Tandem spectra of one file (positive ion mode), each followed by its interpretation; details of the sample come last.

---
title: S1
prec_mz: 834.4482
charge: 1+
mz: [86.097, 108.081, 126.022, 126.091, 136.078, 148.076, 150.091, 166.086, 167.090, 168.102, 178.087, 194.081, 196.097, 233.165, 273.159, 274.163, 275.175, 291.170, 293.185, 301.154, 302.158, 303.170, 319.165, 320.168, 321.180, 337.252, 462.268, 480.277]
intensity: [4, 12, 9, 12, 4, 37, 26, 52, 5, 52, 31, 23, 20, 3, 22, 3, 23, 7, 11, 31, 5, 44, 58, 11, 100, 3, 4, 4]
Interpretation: Not annotated. RT = 3.2 min

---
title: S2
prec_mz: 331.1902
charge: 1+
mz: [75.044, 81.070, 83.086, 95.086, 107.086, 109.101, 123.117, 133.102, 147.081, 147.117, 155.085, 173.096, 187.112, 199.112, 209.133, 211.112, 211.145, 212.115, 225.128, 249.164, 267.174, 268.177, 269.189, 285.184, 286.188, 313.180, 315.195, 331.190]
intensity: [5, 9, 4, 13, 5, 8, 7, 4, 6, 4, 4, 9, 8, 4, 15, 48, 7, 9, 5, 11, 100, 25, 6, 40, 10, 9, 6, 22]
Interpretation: Composition C20H27O4+; not identified further. Class: Prenol lipids. RT = 3.3 min.
Peak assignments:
- 75.044 C3H7O2+
- 81.070 C6H9+
- 83.086 C6H11+
- 95.086 C7H11+
- 107.086 C8H11+
- 109.101 C8H13+
- 123.117 C9H15+
- 133.102 C10H13+ (loss of C10H14O4)
- 147.081 C10H11O+ (loss of C10H16O3)
- 147.117 C11H15+ (loss of C9H12O4)
- 155.085 C12H11+ (loss of C8H16O4)
- 173.096 C12H13O+ (loss of C8H14O3)
- 187.112 C13H15O+ (loss of C7H12O3)
- 199.112 C14H15O+ (loss of C6H12O3)
- 209.133 C16H17+ (loss of C4H10O4)
- 211.112 C15H15O+ (loss of C5H12O3)
- 225.128 C16H17O+ (loss of C4H10O3)
- 249.164 C19H21+ (loss of CH6O4)
- 267.174 C19H23O+ (loss of CH2O2 + H2O)
- 269.189 C19H25O+ (loss of CH2O3)
- 285.184 C19H25O2+ (loss of CH2O2)
- 313.180 C20H25O3+ (loss of H2O)
- 331.190 precursor

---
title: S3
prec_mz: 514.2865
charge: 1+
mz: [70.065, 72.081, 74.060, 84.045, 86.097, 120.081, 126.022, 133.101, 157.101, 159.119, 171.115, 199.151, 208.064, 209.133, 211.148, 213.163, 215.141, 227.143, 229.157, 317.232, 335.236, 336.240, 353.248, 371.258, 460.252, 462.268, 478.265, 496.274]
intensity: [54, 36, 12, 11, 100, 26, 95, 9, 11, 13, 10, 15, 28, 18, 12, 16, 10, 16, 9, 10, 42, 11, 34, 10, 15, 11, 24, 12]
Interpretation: Ion C26H44NO7S+, likely [M+H]+ of C26H43NO7S; structure open. Class: Steroids and steroid derivatives. RT = 3.0 min.
Possible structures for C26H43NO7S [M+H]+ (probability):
- 0.18 7-oxo-taurodeoxycholate, CC(CCC(=O)NCCS(=O)(=O)O)C1CCC2C3C(=O)CC4CC(O)CCC4(C)C3CC(O)C12C
- 0.04 CC(CCC(=O)NCCS(=O)(=O)O)C1CCC2C3C(=O)C(O)C4CC(O)CCC4(C)C3CCC12C (in silico)
- 0.03 CC(CCC(=O)NCCS(=O)(=O)O)C1CC(O)C2=C3CCC4CC(O)CCC4(C)C3CC(O)C21C (in silico)
- 0.75 something else
Peak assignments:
- 70.065 C4H8N+
- 72.081 C4H10N+
- 74.060 C3H8NO+
- 84.045 C4H6NO+
- 86.097 C5H12N+
- 120.081 C8H10N+
- 126.022 C2H8NO3S+
- 133.101 C10H13+
- 157.101 C12H13+
- 199.151 C12H23S+
- 208.064 C7H14NO4S+
- 209.133 C16H17+
- 211.148 C16H19+
- 213.163 C16H21+
- 227.143 C16H19O+
- 335.236 C24H31O+ (loss of C2H13NO6S)
- 353.248 C24H33O2+ (loss of C2H11NO5S)
- 371.258 C24H35O3+ (loss of C2H9NO4S)
- 460.252 C26H38NO4S+ (loss of 3 H2O)
- 478.265 C26H40NO5S+ (loss of 2 H2O)
- 496.274 C26H42NO6S+ (loss of H2O)

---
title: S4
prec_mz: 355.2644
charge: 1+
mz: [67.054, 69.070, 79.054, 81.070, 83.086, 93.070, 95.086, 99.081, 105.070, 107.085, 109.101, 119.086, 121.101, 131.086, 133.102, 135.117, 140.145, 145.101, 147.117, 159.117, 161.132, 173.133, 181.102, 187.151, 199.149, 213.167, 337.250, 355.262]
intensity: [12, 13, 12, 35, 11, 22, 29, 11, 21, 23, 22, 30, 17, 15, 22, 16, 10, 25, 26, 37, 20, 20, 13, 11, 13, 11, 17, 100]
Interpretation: Composition C24H35O2+; not identified further. Class: Steroids and steroid derivatives. RT = 3.7 min.
Possible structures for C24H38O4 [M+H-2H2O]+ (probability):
- 0.17 Apocholic acid, CC(CCC(=O)O)C1CCC2=C3CCC4CC(O)CCC4(C)C3CC(O)C21C
- 0.11 CC(CCC(=O)O)C1CCC2C3C(O)CC4CCC=CC4(C)C3CC(O)C12C
- 0.72 something else
Peak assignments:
- 67.054 C5H7+
- 69.070 C5H9+
- 79.054 C6H7+
- 81.070 C6H9+
- 83.086 C6H11+
- 93.070 C7H9+
- 95.086 C7H11+
- 99.081 C6H11O+
- 105.070 C8H9+
- 107.085 C8H11+
- 109.101 C8H13+
- 119.086 C9H11+
- 121.101 C9H13+
- 131.086 C10H11+
- 133.102 C10H13+
- 135.117 C10H15+
- 145.101 C11H13+
- 147.117 C11H15+
- 159.117 C12H15+ (loss of C12H20O2)
- 161.132 C12H17+ (loss of C12H18O2)
- 173.133 C13H17+ (loss of C11H18O2)
- 181.102 C14H13+ (loss of C10H22O2)
- 199.149 C15H19+ (loss of C9H16O2)
- 355.262 precursor

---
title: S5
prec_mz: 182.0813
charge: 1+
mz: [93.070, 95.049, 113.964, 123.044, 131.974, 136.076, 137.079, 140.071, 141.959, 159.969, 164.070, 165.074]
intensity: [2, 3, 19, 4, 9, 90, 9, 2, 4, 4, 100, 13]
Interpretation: Composition C9H12NO3+; not identified further. RT = 2.4 min.
Peak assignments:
- 136.076 C8H10NO+ (loss of CH2O2)
- 164.070 C9H10NO2+ (loss of H2O)

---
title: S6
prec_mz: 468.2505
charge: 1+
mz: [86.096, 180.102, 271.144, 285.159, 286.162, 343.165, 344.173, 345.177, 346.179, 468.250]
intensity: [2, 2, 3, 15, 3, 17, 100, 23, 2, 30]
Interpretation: No confident match or formula. RT = 3.1 min

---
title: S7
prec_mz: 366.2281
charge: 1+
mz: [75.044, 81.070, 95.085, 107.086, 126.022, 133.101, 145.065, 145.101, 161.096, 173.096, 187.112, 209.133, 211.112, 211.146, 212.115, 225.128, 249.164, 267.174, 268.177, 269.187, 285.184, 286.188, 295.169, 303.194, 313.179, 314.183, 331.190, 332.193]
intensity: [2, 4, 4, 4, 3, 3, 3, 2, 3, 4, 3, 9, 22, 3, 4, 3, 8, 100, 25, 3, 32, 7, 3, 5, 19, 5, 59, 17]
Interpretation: Ion C20H32NO5+, likely [M+NH4]+ of C20H28O5; structure open. Class: Prenol lipids. RT = 3.5 min.
Peak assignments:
- 95.085 C7H11+
- 249.164 C19H21+ (loss of CH11NO5)
- 267.174 C19H23O+ (loss of CH9NO4)
- 285.184 C19H25O2+ (loss of CH7NO3)
- 303.194 C19H27O3+ (loss of CH5NO2)
- 313.179 C20H25O3+ (loss of 2 H2O + NH3)
- 331.190 C20H27O4+ (loss of H2O + NH3)

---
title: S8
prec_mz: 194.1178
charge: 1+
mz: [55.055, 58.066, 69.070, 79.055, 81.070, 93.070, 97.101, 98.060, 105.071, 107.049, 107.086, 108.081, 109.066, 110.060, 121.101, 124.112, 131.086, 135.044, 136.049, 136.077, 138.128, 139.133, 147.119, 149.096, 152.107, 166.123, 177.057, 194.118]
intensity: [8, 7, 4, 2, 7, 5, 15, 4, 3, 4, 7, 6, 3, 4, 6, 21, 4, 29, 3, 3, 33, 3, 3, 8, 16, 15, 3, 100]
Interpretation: Composition C11H16NO2+; not identified further. RT = 2.6 min.
Peak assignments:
- 55.055 C4H7+ (loss of C7H9NO2)
- 58.066 C3H8N+ (loss of C8H8O2)
- 69.070 C5H9+ (loss of C6H7NO2)
- 79.055 C6H7+ (loss of C5H9NO2)
- 81.070 C6H9+ (loss of C5H7NO2)
- 93.070 C7H9+ (loss of C4H7NO2)
- 97.101 C7H13+ (loss of C4H3NO2)
- 98.060 C5H8NO+ (loss of C6H8O)
- 105.071 C8H9+ (loss of C3H7NO2)
- 107.049 C7H7O+ (loss of C4H9NO)
- 107.086 C8H11+ (loss of C3H5NO2)
- 108.081 C7H10N+ (loss of C4H6O2)
- 109.066 C7H9O+ (loss of C4H7NO)
- 110.060 C6H8NO+ (loss of C5H8O)
- 121.101 C9H13+ (loss of C2H3NO2)
- 124.112 C8H14N+ (loss of C3H2O2)
- 131.086 C10H11+ (loss of CH5NO2)
- 135.044 C8H7O2+ (loss of C3H9N)
- 138.128 C9H16N+ (loss of C2O2)
- 149.096 C10H13O+ (loss of CH3NO)
- 152.107 C9H14NO+ (loss of C2H2O)
- 166.123 C10H16NO+ (loss of CO)
- 194.118 precursor

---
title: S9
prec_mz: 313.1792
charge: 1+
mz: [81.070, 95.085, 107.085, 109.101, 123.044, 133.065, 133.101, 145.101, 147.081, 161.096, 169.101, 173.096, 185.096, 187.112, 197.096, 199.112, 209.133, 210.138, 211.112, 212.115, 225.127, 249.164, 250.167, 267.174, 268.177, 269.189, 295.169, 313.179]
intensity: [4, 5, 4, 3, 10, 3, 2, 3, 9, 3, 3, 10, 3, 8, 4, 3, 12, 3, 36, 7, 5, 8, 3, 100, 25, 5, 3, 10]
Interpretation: Composition C20H25O3+; not identified further. RT = 3.3 min.
Peak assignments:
- 81.070 C6H9+
- 95.085 C7H11+
- 123.044 C7H7O2+ (loss of C13H18O)
- 147.081 C10H11O+ (loss of C10H14O2)
- 173.096 C12H13O+ (loss of C8H12O2)
- 187.112 C13H15O+ (loss of C7H10O2)
- 197.096 C14H13O+ (loss of C6H12O2)
- 209.133 C16H17+ (loss of C4H8O3)
- 211.112 C15H15O+ (loss of C5H10O2)
- 225.127 C16H17O+ (loss of C4H8O2)
- 249.164 C19H21+ (loss of CH2O2 + H2O)
- 267.174 C19H23O+ (loss of CH2O2)
- 269.189 C19H25O+ (loss of CO2)
- 313.179 precursor

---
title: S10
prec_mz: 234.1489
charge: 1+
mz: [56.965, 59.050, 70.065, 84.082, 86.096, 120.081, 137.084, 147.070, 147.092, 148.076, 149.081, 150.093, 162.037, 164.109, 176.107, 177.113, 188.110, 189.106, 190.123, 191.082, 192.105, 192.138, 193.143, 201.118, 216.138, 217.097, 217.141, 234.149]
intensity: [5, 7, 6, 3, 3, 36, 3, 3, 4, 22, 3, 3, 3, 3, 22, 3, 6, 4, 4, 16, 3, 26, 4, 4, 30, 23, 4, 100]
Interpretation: Composition C14H20NO2+; not identified further. RT = 2.5 min.
Peak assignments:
- 59.050 C3H7O+ (loss of C11H13NO)
- 70.065 C4H8N+ (loss of C10H12O2)
- 84.082 C5H10N+ (loss of C9H10O2)
- 86.096 C5H12N+ (loss of C9H8O2)
- 120.081 C8H10N+ (loss of C6H10O2)
- 148.076 C9H10NO+ (loss of C5H10O)
- 176.107 C11H14NO+ (loss of C3H6O)
- 190.123 C12H16NO+ (loss of C2H4O)
- 192.138 C12H18NO+ (loss of C2H2O)
- 216.138 C14H18NO+ (loss of H2O)
- 234.149 precursor

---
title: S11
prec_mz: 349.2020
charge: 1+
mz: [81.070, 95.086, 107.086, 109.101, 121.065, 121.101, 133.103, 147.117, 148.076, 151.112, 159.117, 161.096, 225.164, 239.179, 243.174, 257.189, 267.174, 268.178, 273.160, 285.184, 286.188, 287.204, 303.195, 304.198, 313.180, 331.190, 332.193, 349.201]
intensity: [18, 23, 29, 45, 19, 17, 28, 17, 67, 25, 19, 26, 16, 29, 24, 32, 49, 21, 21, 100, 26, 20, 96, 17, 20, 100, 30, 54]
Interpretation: Ion C20H29O5+, likely [M+H]+ of C20H28O5; structure open. RT = 3.4 min.
Possible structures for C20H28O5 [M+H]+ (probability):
- 0.08 Gibberellin A53, C=C1CC23CC1(O)CCC2C1(C)CCCC(C)(C(=O)O)C1C3C(=O)O
- 0.03 C=C1CC(=O)C2C(C)(C(=O)O)CCCC2(C)C1CCC(C)=CC(=O)O
- 0.89 something else
Peak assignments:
- 81.070 C6H9+
- 95.086 C7H11+
- 107.086 C8H11+
- 109.101 C8H13+
- 121.065 C8H9O+
- 121.101 C9H13+
- 147.117 C11H15+
- 151.112 C10H15O+ (loss of C10H14O4)
- 159.117 C12H15+ (loss of C8H14O5)
- 161.096 C11H13O+ (loss of C9H16O4)
- 225.164 C17H21+ (loss of C3H8O5)
- 239.179 C18H23+ (loss of C2H6O5)
- 243.174 C17H23O+ (loss of C3H6O4)
- 257.189 C18H25O+ (loss of C2H4O4)
- 267.174 C19H23O+ (loss of CH6O4)
- 285.184 C19H25O2+ (loss of CH2O2 + H2O)
- 303.195 C19H27O3+ (loss of CH2O2)
- 313.180 C20H25O3+ (loss of 2 H2O)
- 331.190 C20H27O4+ (loss of H2O)
- 349.201 precursor

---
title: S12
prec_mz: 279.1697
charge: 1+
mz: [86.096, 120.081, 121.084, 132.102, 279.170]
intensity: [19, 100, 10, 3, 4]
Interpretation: Level 2: H-Phe-Leu-OH | C15H22N2O3 | [M+H]+ | CC(C)CC(NC(=O)C(N)Cc1ccccc1)C(=O)O Alternative with the same formula: Phenylalanylisoleucine (CCC(C)C(NC(=O)C(N)Cc1ccccc1)C(=O)O). (Organic acids and derivatives > Carboxylic acids and derivatives). RT = 2.3 min.
Peak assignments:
- 86.096 C5H12N+ (loss of C10H11NO3)
- 120.081 C8H10N+ (loss of C7H13NO3)
- 132.102 C6H14NO2+ (loss of C9H9NO)
- 279.170 precursor

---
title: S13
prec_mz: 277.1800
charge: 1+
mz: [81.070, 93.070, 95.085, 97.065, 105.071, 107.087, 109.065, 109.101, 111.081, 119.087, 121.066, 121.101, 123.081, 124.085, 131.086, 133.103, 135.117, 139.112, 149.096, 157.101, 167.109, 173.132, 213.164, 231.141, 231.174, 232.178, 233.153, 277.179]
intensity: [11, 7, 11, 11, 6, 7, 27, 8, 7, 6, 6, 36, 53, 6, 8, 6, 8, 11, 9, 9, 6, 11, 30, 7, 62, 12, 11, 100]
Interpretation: Composition C17H25O3+; not identified further. RT = 3.3 min.
Peak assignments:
- 81.070 C6H9+ (loss of C11H16O3)
- 93.070 C7H9+ (loss of C10H16O3)
- 95.085 C7H11+ (loss of C10H14O3)
- 97.065 C6H9O+ (loss of C11H16O2)
- 109.065 C7H9O+ (loss of C10H16O2)
- 109.101 C8H13+ (loss of C9H12O3)
- 111.081 C7H11O+ (loss of C10H14O2)
- 121.101 C9H13+ (loss of C8H12O3)
- 123.081 C8H11O+ (loss of C9H14O2)
- 131.086 C10H11+ (loss of C7H14O3)
- 135.117 C10H15+ (loss of C7H10O3)
- 139.112 C9H15O+ (loss of C8H10O2)
- 149.096 C10H13O+ (loss of C7H12O2)
- 157.101 C12H13+ (loss of C5H12O3)
- 173.132 C13H17+ (loss of C4H8O3)
- 213.164 C16H21+ (loss of CH2O2 + H2O)
- 231.174 C16H23O+ (loss of CH2O2)
- 233.153 C15H21O2+ (loss of C2H4O)
- 277.179 precursor

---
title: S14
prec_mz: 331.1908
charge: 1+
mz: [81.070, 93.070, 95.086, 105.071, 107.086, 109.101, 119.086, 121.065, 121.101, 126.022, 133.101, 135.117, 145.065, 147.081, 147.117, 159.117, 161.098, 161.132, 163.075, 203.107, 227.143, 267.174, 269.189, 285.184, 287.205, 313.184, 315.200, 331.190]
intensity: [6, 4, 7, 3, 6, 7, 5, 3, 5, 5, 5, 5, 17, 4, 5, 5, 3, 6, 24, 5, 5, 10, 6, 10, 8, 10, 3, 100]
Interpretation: Composition C20H27O4+; not identified further. RT = 3.7 min.
Peak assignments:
- 81.070 C6H9+
- 93.070 C7H9+
- 95.086 C7H11+
- 107.086 C8H11+
- 109.101 C8H13+
- 119.086 C9H11+
- 121.065 C8H9O+
- 121.101 C9H13+
- 133.101 C10H13+ (loss of C10H14O4)
- 135.117 C10H15+ (loss of C10H12O4)
- 145.065 C10H9O+ (loss of C10H18O3)
- 147.081 C10H11O+ (loss of C10H16O3)
- 147.117 C11H15+ (loss of C9H12O4)
- 159.117 C12H15+ (loss of C8H12O4)
- 161.132 C12H17+ (loss of C8H10O4)
- 163.075 C10H11O2+ (loss of C10H16O2)
- 203.107 C13H15O2+ (loss of C7H12O2)
- 227.143 C16H19O+ (loss of C4H8O3)
- 267.174 C19H23O+ (loss of CH2O2 + H2O)
- 269.189 C19H25O+ (loss of CH2O3)
- 285.184 C19H25O2+ (loss of CH2O2)
- 331.190 precursor

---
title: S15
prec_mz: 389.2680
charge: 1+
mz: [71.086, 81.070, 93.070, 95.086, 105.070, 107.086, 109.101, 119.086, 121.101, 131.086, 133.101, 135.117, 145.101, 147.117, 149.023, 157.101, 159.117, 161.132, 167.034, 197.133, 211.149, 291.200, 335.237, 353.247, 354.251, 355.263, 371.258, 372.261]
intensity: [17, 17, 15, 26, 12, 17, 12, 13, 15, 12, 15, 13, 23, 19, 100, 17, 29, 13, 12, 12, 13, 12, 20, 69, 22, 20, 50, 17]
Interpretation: Composition C24H37O4+; not identified further. Class: Steroids and steroid derivatives. RT = 3.4 min.
Peak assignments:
- 71.086 C5H11+
- 81.070 C6H9+
- 93.070 C7H9+
- 95.086 C7H11+
- 105.070 C8H9+
- 107.086 C8H11+
- 109.101 C8H13+
- 119.086 C9H11+
- 121.101 C9H13+
- 131.086 C10H11+
- 133.101 C10H13+
- 135.117 C10H15+
- 145.101 C11H13+
- 147.117 C11H15+
- 149.023 C8H5O3+
- 157.101 C12H13+
- 159.117 C12H15+
- 161.132 C12H17+
- 167.034 C8H7O4+
- 197.133 C15H17+ (loss of C9H20O4)
- 211.149 C16H19+ (loss of C8H18O4)
- 335.237 C24H31O+ (loss of 3 H2O)
- 353.247 C24H33O2+ (loss of 2 H2O)
- 371.258 C24H35O3+ (loss of H2O)

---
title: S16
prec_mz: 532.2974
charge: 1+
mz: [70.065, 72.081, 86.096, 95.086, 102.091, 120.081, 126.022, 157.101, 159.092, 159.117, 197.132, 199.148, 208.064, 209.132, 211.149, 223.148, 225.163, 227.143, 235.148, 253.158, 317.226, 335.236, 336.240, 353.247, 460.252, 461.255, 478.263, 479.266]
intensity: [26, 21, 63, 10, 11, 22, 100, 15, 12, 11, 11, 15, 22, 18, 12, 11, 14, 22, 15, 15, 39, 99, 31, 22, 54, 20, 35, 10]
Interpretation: Ion C26H46NO8S+, likely [M+H]+ of C26H45NO8S; structure open. Class: Steroids and steroid derivatives. RT = 2.8 min.
Possible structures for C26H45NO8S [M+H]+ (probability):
- 0.04 CC(CCC(=O)NCCS(=O)(=O)O)C1CCC2(O)C3C(O)CC4CC(O)CC(O)C4(C)C3CCC12C
- 0.03 CC(CCC(=O)NCCS(=O)(=O)O)C1CCC2C3C(O)C(O)C4CC(O)CCC4(C)C3CC(O)C12C (in silico)
- 0.03 CC(CCC(=O)NCCS(=O)(=O)O)C1C(O)CC2C3C(O)C(O)C4CC(O)CCC4(C)C3CCC21C (in silico)
- 0.90 something else
Peak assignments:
- 70.065 C4H8N+
- 72.081 C4H10N+
- 86.096 C5H12N+
- 95.086 C7H11+
- 102.091 C5H12NO+
- 120.081 C8H10N+
- 126.022 C2H8NO3S+
- 157.101 C12H13+
- 159.117 C12H15+
- 197.132 C15H17+
- 199.148 C15H19+
- 208.064 C7H14NO4S+
- 209.132 C16H17+
- 211.149 C16H19+
- 223.148 C17H19+
- 225.163 C17H21+
- 227.143 C16H19O+
- 235.148 C18H19+
- 253.158 C18H21O+
- 317.226 C24H29+
- 335.236 C24H31O+ (loss of C2H15NO7S)
- 353.247 C24H33O2+ (loss of C2H13NO6S)
- 460.252 C26H38NO4S+ (loss of H8O4)
- 478.263 C26H40NO5S+ (loss of 3 H2O)

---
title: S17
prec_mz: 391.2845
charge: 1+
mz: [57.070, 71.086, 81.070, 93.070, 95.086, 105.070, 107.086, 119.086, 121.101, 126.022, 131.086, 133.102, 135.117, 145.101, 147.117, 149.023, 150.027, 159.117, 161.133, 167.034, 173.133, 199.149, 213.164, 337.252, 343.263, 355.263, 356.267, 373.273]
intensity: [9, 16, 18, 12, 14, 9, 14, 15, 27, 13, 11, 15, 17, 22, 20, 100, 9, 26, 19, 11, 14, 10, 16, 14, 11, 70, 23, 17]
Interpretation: Composition C24H39O4+; not identified further. Class: Steroids and steroid derivatives. RT = 3.6 min.
Peak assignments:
- 57.070 C4H9+
- 71.086 C5H11+
- 81.070 C6H9+
- 93.070 C7H9+
- 95.086 C7H11+
- 105.070 C8H9+
- 107.086 C8H11+
- 119.086 C9H11+
- 121.101 C9H13+
- 131.086 C10H11+
- 133.102 C10H13+
- 135.117 C10H15+
- 145.101 C11H13+
- 147.117 C11H15+
- 149.023 C8H5O3+
- 159.117 C12H15+
- 161.133 C12H17+
- 167.034 C8H7O4+
- 173.133 C13H17+
- 199.149 C15H19+ (loss of C9H20O4)
- 213.164 C16H21+ (loss of C8H18O4)
- 337.252 C24H33O+ (loss of 3 H2O)
- 343.263 C23H35O2+ (loss of CH4O2)
- 355.263 C24H35O2+ (loss of 2 H2O)
- 373.273 C24H37O3+ (loss of H2O)

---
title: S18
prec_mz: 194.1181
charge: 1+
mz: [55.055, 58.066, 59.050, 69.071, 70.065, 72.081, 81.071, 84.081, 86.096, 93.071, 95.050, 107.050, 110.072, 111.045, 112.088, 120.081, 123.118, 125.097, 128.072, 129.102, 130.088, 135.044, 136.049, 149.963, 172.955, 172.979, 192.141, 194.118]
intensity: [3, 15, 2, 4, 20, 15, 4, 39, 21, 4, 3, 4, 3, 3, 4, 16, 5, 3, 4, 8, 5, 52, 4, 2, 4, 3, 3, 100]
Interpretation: Composition C11H16NO2+; not identified further. RT = 1.7 min.
Peak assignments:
- 55.055 C4H7+ (loss of C7H9NO2)
- 58.066 C3H8N+ (loss of C8H8O2)
- 69.071 C5H9+ (loss of C6H7NO2)
- 70.065 C4H8N+ (loss of C7H8O2)
- 72.081 C4H10N+ (loss of C7H6O2)
- 81.071 C6H9+ (loss of C5H7NO2)
- 84.081 C5H10N+ (loss of C6H6O2)
- 86.096 C5H12N+ (loss of C6H4O2)
- 93.071 C7H9+ (loss of C4H7NO2)
- 95.050 C6H7O+ (loss of C5H9NO)
- 107.050 C7H7O+ (loss of C4H9NO)
- 111.045 C6H7O2+ (loss of C5H9N)
- 120.081 C8H10N+ (loss of C3H6O2)
- 135.044 C8H7O2+ (loss of C3H9N)
- 194.118 precursor

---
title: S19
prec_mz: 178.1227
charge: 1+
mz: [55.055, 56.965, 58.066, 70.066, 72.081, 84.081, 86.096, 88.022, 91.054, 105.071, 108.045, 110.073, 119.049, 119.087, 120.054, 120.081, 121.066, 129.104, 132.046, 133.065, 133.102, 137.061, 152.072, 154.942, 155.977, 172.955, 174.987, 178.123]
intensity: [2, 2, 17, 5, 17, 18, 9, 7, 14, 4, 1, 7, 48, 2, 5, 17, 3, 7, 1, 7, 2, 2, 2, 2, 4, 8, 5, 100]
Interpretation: Composition C11H16NO+; not identified further. RT = 1.9 min.
Possible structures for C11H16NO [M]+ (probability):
- 0.39 trimethyl(phenacyl)azanium, C[N+](C)(C)CC(=O)c1ccccc1
- 0.61 something else
Peak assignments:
- 58.066 C3H8N+ (loss of C8H8O)
- 70.066 C4H8N+ (loss of C7H8O)
- 72.081 C4H10N+ (loss of C7H6O)
- 84.081 C5H10N+ (loss of C6H6O)
- 86.096 C5H12N+ (loss of C6H4O)
- 91.054 C7H7+ (loss of C4H9NO)
- 105.071 C8H9+ (loss of C3H7NO)
- 119.049 C8H7O+ (loss of C3H9N)
- 120.081 C8H10N+ (loss of C3H6O)
- 133.065 C9H9O+ (loss of C2H7N)
- 178.123 precursor

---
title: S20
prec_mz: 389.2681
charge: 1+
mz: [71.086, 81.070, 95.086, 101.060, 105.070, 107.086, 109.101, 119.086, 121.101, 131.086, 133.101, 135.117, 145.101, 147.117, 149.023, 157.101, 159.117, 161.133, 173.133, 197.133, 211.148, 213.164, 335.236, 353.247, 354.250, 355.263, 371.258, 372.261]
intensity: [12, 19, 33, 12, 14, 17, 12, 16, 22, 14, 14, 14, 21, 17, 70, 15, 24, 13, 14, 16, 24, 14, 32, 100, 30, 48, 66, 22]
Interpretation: Composition C24H37O4+; not identified further. Class: Steroids and steroid derivatives. RT = 3.6 min.
Peak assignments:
- 71.086 C5H11+
- 81.070 C6H9+
- 95.086 C7H11+
- 101.060 C5H9O2+
- 105.070 C8H9+
- 107.086 C8H11+
- 109.101 C8H13+
- 119.086 C9H11+
- 121.101 C9H13+
- 131.086 C10H11+
- 133.101 C10H13+
- 135.117 C10H15+
- 145.101 C11H13+
- 147.117 C11H15+
- 149.023 C8H5O3+
- 157.101 C12H13+
- 159.117 C12H15+
- 161.133 C12H17+
- 173.133 C13H17+
- 197.133 C15H17+ (loss of C9H20O4)
- 211.148 C16H19+ (loss of C8H18O4)
- 213.164 C16H21+ (loss of C8H16O4)
- 335.236 C24H31O+ (loss of 3 H2O)
- 353.247 C24H33O2+ (loss of 2 H2O)
- 371.258 C24H35O3+ (loss of H2O)

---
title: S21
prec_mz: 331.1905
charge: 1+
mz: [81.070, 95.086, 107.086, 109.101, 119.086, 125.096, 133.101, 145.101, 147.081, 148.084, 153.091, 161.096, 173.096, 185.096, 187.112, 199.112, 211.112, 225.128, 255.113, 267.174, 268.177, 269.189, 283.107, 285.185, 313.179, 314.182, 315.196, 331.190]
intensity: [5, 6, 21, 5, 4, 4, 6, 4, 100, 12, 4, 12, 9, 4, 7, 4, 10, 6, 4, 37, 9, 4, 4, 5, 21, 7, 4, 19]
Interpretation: Composition C20H27O4+; not identified further. RT = 3.1 min.
Peak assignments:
- 81.070 C6H9+
- 95.086 C7H11+
- 107.086 C8H11+
- 109.101 C8H13+
- 133.101 C10H13+ (loss of C10H14O4)
- 147.081 C10H11O+ (loss of C10H16O3)
- 161.096 C11H13O+ (loss of C9H14O3)
- 173.096 C12H13O+ (loss of C8H14O3)
- 187.112 C13H15O+ (loss of C7H12O3)
- 199.112 C14H15O+ (loss of C6H12O3)
- 211.112 C15H15O+ (loss of C5H12O3)
- 225.128 C16H17O+ (loss of C4H10O3)
- 267.174 C19H23O+ (loss of CH2O2 + H2O)
- 285.185 C19H25O2+ (loss of CH2O2)
- 313.179 C20H25O3+ (loss of H2O)
- 331.190 precursor

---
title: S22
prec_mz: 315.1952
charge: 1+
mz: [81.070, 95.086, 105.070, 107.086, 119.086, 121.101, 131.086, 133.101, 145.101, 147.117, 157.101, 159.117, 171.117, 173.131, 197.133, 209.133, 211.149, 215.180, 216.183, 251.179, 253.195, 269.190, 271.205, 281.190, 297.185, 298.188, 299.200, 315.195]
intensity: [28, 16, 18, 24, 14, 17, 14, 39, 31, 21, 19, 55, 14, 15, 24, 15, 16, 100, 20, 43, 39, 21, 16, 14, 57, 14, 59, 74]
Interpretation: Composition C20H27O3+; not identified further. RT = 3.0 min.
Peak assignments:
- 81.070 C6H9+
- 95.086 C7H11+
- 105.070 C8H9+
- 107.086 C8H11+
- 119.086 C9H11+ (loss of C11H16O3)
- 121.101 C9H13+ (loss of C11H14O3)
- 131.086 C10H11+ (loss of C10H16O3)
- 133.101 C10H13+ (loss of C10H14O3)
- 145.101 C11H13+ (loss of C9H14O3)
- 147.117 C11H15+ (loss of C9H12O3)
- 157.101 C12H13+ (loss of C8H14O3)
- 159.117 C12H15+ (loss of C8H12O3)
- 171.117 C13H15+ (loss of C7H12O3)
- 197.133 C15H17+ (loss of C5H10O3)
- 209.133 C16H17+ (loss of C4H10O3)
- 211.149 C16H19+ (loss of C4H8O3)
- 215.180 C16H23+ (loss of C4H4O3)
- 251.179 C19H23+ (loss of CH2O2 + H2O)
- 253.195 C19H25+ (loss of CH2O3)
- 269.190 C19H25O+ (loss of CH2O2)
- 271.205 C19H27O+ (loss of CO2)
- 297.185 C20H25O2+ (loss of H2O)
- 315.195 precursor

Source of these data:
Sample origin: Mus musculus
Mass spectrometer: Q-Exactive
Preparation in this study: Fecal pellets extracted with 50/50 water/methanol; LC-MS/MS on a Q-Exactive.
Setting: In chamber
Dose: 4 weeks
Genotype: LDLR knockout
Cage: 9
Time: collection 3
Medium: high-fat diet
Extract: 50/50 water/methanol
Latitude and longitude as deposited: 32.84 N, 117.26 W
Material: feces
Treatment: intermittent hypoxia (IHH)
Data set: Mouse Fecal Metabolites
MassIVE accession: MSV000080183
